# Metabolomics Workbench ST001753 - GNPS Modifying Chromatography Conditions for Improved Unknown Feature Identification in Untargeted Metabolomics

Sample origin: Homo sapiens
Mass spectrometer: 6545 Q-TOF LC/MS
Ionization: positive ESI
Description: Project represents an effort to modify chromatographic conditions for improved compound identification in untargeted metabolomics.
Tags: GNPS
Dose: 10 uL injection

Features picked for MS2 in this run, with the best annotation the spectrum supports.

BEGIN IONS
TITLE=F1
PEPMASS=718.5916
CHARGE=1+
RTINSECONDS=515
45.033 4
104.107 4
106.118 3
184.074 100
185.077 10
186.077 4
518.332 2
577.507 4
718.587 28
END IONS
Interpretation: No confident match or formula.

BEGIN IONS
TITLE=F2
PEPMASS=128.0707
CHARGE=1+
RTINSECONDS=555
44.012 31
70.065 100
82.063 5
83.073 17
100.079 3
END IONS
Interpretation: Ion formula C6H10NO2+; adduct and structure open.
Peaks:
  m/z 44.012 CH2NO+ (loss of C5H8O)
  m/z 70.065 C4H8N+ (loss of C2H2O2)

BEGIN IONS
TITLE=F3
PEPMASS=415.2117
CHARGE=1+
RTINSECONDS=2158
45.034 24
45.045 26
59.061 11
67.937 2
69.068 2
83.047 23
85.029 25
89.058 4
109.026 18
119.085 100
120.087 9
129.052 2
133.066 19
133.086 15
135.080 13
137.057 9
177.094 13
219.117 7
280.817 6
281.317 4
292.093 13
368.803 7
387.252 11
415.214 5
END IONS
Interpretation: Ion formula C24H31O6+; adduct and structure open.
Peaks:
  m/z 45.034 C2H5O+
  m/z 85.029 C4H5O2+
  m/z 119.085 C9H11+
  m/z 135.080 C9H11O+
  m/z 219.117 C17H15+
  m/z 292.093 C15H16O6+•
  m/z 415.214 C24H31O6+ (precursor)
